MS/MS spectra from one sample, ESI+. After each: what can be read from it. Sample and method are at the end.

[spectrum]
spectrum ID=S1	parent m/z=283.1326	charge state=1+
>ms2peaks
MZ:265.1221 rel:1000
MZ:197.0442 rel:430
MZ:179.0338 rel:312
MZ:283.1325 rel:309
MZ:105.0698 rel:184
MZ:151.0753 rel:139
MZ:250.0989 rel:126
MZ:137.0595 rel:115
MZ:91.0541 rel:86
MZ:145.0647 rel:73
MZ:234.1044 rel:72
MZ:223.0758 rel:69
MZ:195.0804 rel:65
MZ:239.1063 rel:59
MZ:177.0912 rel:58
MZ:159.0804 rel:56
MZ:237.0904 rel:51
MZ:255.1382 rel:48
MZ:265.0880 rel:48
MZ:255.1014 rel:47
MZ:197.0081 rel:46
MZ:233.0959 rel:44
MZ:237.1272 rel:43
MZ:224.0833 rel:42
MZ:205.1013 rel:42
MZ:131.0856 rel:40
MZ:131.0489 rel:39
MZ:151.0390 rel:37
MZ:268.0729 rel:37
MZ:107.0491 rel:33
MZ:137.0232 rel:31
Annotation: Ion formula C18H19O3+; adduct and structure open. Eluted at 268 s.
Annotated peaks: 91.0541 = C7H7+ (loss of C11H12O3) | 105.0698 = C8H9+ (loss of C10H10O3) | 131.0856 = C10H11+ (loss of C8H8O3) | 137.0595 = C8H9O2+ (loss of C10H10O) | 145.0647 = C10H9O+ (loss of C8H10O2) | 151.0753 = C9H11O2+ (loss of C9H8O) | 159.0804 = C11H11O+ (loss of C7H8O2) | 177.0912 = C11H13O2+ (loss of C7H6O) | 195.0804 = C14H11O+ (loss of C4H8O2) | 205.1013 = C16H13+ (loss of C2H6O3) | 223.0758 = C15H11O2+ (loss of C3H8O) | 233.0959 = C17H13O+ (loss of CH6O2) | 237.0904 = C16H13O2+ (loss of C2H6O) | 237.1272 = C17H17O+ (loss of CH2O2) | 239.1063 = C16H15O2+ (loss of C2H4O) | 250.0989 = C17H14O2+• | 255.1014 = C16H15O3+ (loss of C2H4) | 255.1382 = C17H19O2+ (loss of CO) | 265.1221 = C18H17O2+ (loss of H2O) | 283.1325 = C18H19O3+ precursor

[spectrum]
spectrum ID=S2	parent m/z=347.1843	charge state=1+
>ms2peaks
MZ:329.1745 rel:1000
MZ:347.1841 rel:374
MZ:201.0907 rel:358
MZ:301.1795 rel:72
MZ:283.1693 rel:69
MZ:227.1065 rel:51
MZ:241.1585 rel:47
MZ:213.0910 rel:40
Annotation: Likely formula C20H26O5 ([M+H]+, ion C20H27O5+). Likely class: Prenol lipids. Eluted at 272 s.
Structure candidates for C20H26O5 [M+H]+, most likely first: CC(O)(CO)c1ccc2c(c1)C(=O)CC1C(C)(C(=O)O)CCCC21C: 0.44 | none of these: 0.56
Annotated peaks: 201.0907 = C13H13O2+ (loss of C7H14O3) | 213.0910 = C14H13O2+ (loss of C6H14O3) | 227.1065 = C15H15O2+ (loss of C5H12O3) | 241.1585 = C17H21O+ (loss of C3H6O4) | 283.1693 = C19H23O2+ (loss of CH2O2 + H2O) | 301.1795 = C19H25O3+ (loss of CH2O2) | 329.1745 = C20H25O4+ (loss of H2O) | 347.1841 = C20H27O5+ precursor

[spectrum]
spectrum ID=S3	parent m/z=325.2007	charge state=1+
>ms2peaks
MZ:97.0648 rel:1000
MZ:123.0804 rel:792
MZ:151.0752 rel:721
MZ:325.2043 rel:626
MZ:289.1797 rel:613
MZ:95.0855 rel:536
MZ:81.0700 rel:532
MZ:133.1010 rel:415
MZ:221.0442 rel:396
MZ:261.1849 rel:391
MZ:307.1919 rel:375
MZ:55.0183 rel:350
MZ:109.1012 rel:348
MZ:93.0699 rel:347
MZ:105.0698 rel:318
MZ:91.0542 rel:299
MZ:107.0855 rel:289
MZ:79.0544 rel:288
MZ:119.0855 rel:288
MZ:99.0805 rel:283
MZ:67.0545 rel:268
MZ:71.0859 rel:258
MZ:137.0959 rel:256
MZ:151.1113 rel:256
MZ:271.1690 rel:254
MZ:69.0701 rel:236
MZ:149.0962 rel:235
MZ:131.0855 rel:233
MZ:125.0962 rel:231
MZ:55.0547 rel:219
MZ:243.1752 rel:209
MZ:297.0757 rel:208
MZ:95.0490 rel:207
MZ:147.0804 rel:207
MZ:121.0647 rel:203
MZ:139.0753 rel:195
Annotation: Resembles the [M+H-2H2O]+ spectrum of FA 18:2;O3 (m/z 293.2111); the precursor differs by +O2. Ion formula C18H29O5+. The link is tentative. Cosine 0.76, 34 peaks. Eluted at 267 s.
Annotated peaks: 55.0183 = C3H3O+ | 55.0547 = C4H7+ | 67.0545 = C5H7+ | 69.0701 = C5H9+ | 79.0544 = C6H7+ | 81.0700 = C6H9+ | 91.0542 = C7H7+ | 93.0699 = C7H9+ | 95.0490 = C6H7O+ | 95.0855 = C7H11+ | 97.0648 = C6H9O+ | 105.0698 = C8H9+ | 107.0855 = C8H11+ | 109.1012 = C8H13+ | 119.0855 = C9H11+ | 121.0647 = C8H9O+ | 123.0804 = C8H11O+ | 125.0962 = C8H13O+ | 131.0855 = C10H11+ (loss of C8H18O5) | 133.1010 = C10H13+ (loss of C8H16O5) | 137.0959 = C9H13O+ (loss of C9H16O4) | 139.0753 = C8H11O2+ (loss of C10H18O3) | 149.0962 = C10H13O+ (loss of C8H16O4) | 151.0752 = C9H11O2+ (loss of C9H18O3) | 151.1113 = C10H15O+ (loss of C8H14O4) | 261.1849 = C17H25O2+ (loss of CH2O2 + H2O) | 271.1690 = C18H23O2+ (loss of 3 H2O) | 289.1797 = C18H25O3+ (loss of 2 H2O) | 325.2043 = C18H29O5+ precursor

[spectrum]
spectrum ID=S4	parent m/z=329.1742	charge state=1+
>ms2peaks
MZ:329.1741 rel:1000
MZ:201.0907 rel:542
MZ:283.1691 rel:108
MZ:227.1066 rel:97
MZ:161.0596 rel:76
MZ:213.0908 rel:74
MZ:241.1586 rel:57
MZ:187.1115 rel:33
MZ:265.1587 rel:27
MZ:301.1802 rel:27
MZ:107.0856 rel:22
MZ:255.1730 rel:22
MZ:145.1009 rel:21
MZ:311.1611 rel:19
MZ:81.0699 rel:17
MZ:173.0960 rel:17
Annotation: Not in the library, but it fragments like 1,4a-dimethyl-9-oxo-7-propan-2-yl-3,4,10,10a-tetrahydro-2H-phenanthrene-1-carboxylic acid (CC(C)c1ccc2c(c1)C(=O)CC1C(C)(C(=O)O)CCCC21C) offset by +13.9793 = +O -H2. Ion C20H25O4+, neutral C20H24O4. The link is tentative. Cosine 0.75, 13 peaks. May be an in-source fragment of S2. Eluted at 273 s.
Annotated peaks: 107.0856 = C8H11+ | 161.0596 = C10H9O2+ (loss of C10H16O2) | 173.0960 = C12H13O+ (loss of C8H12O3) | 187.1115 = C13H15O+ (loss of C7H10O3) | 201.0907 = C13H13O2+ (loss of C7H12O2) | 213.0908 = C14H13O2+ (loss of C6H12O2) | 227.1066 = C15H15O2+ (loss of C5H10O2) | 241.1586 = C17H21O+ (loss of C3H4O3) | 265.1587 = C19H21O+ (loss of CH2O2 + H2O) | 283.1691 = C19H23O2+ (loss of CH2O2) | 329.1741 = C20H25O4+ precursor

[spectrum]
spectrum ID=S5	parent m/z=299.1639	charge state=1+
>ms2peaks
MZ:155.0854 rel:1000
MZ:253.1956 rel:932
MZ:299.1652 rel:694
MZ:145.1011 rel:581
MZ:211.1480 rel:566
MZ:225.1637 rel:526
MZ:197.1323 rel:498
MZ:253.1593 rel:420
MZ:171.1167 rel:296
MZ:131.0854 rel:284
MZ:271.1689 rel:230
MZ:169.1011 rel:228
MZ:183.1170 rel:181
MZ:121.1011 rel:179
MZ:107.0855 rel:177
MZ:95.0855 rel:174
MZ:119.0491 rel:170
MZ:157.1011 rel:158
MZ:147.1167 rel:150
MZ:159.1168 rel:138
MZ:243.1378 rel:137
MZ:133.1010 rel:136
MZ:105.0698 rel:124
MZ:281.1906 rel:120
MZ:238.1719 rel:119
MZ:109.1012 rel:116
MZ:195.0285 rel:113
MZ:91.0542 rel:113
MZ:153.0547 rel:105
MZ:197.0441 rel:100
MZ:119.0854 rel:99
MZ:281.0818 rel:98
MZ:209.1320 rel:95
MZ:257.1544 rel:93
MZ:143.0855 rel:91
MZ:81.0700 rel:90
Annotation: Ion formula C19H23O3+; adduct and structure open. Eluted at 268 s.
Structure candidates for C19H22O3 [M+H]+, most likely first: CC(=O)c1ccc2c(c1)C1C(=O)OCC3(C)CCCC2(C)C13: 0.07 | CC(C)c1ccc2c(c1)C(=O)CC1C3(C)CCCC21OC3=O: 0.04 | none of these: 0.89
Annotated peaks: 81.0700 = C6H9+ | 91.0542 = C7H7+ | 95.0855 = C7H11+ | 105.0698 = C8H9+ (loss of C11H14O3) | 107.0855 = C8H11+ (loss of C11H12O3) | 109.1012 = C8H13+ (loss of C11H10O3) | 119.0491 = C8H7O+ (loss of C11H16O2) | 119.0854 = C9H11+ (loss of C10H12O3) | 131.0854 = C10H11+ (loss of C9H12O3) | 133.1010 = C10H13+ (loss of C9H10O3) | 143.0855 = C11H11+ (loss of C8H12O3) | 145.1011 = C11H13+ (loss of C8H10O3) | 147.1167 = C11H15+ (loss of C8H8O3) | 153.0547 = C8H9O3+ (loss of C11H14) | 155.0854 = C12H11+ (loss of C7H12O3) | 157.1011 = C12H13+ (loss of C7H10O3) | 159.1168 = C12H15+ (loss of C7H8O3) | 169.1011 = C13H13+ (loss of C6H10O3) | 171.1167 = C13H15+ (loss of C6H8O3) | 183.1170 = C14H15+ (loss of C5H8O3) | 197.1323 = C15H17+ (loss of C4H6O3) | 209.1320 = C16H17+ (loss of C3H6O3) | 211.1480 = C16H19+ (loss of C3H4O3) | 225.1637 = C17H21+ (loss of C2H2O3) | 238.1719 = C18H22+• | 243.1378 = C16H19O2+ (loss of C3H4O) | 253.1593 = C18H21O+ (loss of CH2O2) | 257.1544 = C17H21O2+ (loss of C2H2O) | 271.1689 = C18H23O2+ (loss of CO) | 299.1652 = C19H23O3+ precursor

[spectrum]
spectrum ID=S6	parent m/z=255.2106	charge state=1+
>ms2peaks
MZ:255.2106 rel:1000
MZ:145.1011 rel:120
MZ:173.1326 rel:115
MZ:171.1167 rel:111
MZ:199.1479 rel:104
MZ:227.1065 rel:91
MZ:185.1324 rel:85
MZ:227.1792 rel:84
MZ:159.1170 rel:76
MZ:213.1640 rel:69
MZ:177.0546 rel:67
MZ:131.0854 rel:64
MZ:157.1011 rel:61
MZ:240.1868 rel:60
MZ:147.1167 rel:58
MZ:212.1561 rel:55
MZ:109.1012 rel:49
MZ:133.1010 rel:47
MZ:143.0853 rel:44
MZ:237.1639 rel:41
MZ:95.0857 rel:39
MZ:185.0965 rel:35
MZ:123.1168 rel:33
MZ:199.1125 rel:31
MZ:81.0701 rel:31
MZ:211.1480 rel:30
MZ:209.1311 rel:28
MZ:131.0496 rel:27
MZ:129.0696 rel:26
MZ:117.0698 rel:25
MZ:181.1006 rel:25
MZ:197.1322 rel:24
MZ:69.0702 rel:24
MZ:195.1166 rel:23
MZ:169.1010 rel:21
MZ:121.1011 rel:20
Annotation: Ion formula C19H27+; adduct and structure open. Eluted at 274 s.
Annotated peaks: 69.0702 = C5H9+ (loss of C14H18) | 81.0701 = C6H9+ (loss of C13H18) | 95.0857 = C7H11+ (loss of C12H16) | 109.1012 = C8H13+ (loss of C11H14) | 117.0698 = C9H9+ (loss of C10H18) | 123.1168 = C9H15+ (loss of C10H12) | 129.0696 = C10H9+ (loss of C9H18) | 131.0854 = C10H11+ (loss of C9H16) | 133.1010 = C10H13+ (loss of C9H14) | 143.0853 = C11H11+ (loss of C8H16) | 145.1011 = C11H13+ (loss of C8H14) | 147.1167 = C11H15+ (loss of C8H12) | 157.1011 = C12H13+ (loss of C7H14) | 159.1170 = C12H15+ (loss of C7H12) | 169.1010 = C13H13+ (loss of C6H14) | 171.1167 = C13H15+ (loss of C6H12) | 173.1326 = C13H17+ (loss of C6H10) | 185.1324 = C14H17+ (loss of C5H10) | 197.1322 = C15H17+ (loss of C4H10) | 199.1479 = C15H19+ (loss of C4H8) | 211.1480 = C16H19+ (loss of C3H8) | 212.1561 = C16H20+• | 213.1640 = C16H21+ (loss of C3H6) | 227.1792 = C17H23+ (loss of C2H4) | 240.1868 = C18H24+• | 255.2106 = C19H27+ precursor

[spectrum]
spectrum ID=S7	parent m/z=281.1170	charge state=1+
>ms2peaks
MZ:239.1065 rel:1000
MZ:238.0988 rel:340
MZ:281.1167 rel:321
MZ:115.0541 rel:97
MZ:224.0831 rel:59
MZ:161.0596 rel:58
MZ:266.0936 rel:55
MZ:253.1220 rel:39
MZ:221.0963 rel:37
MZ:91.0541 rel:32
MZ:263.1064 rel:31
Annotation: Ion formula C18H17O3+; adduct and structure open. Eluted at 272 s.
Annotated peaks: 115.0541 = C9H7+ (loss of C9H10O3) | 161.0596 = C10H9O2+ (loss of C8H8O) | 238.0988 = C16H14O2+• | 239.1065 = C16H15O2+ (loss of C2H2O) | 281.1167 = C18H17O3+ precursor

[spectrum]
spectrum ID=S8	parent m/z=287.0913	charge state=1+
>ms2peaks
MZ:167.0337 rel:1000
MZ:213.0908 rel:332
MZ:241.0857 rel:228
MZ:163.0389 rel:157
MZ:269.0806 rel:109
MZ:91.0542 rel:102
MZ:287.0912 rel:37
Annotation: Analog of Pinobanksin (O=C1c2c(O)cc(O)cc2OC(c2ccccc2)C1O); mass difference +14.0157, +CH2. Ion C16H15O5+, neutral C16H14O5. Probably one more CH2 (methylated form or homolog); the site is not known. Treat the relationship as a lead only. Eluted at 274 s.
Annotated peaks: 91.0542 = C7H7+ (loss of C9H8O5) | 163.0389 = C9H7O3+ (loss of C7H8O2) | 167.0337 = C8H7O4+ (loss of C8H8O) | 213.0908 = C14H13O2+ (loss of C2H2O3) | 241.0857 = C15H13O3+ (loss of CH2O2) | 269.0806 = C16H13O4+ (loss of H2O) | 287.0912 = C16H15O5+ precursor

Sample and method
Source given for the study: environmental samples
MS platform: Q Exactive
Method: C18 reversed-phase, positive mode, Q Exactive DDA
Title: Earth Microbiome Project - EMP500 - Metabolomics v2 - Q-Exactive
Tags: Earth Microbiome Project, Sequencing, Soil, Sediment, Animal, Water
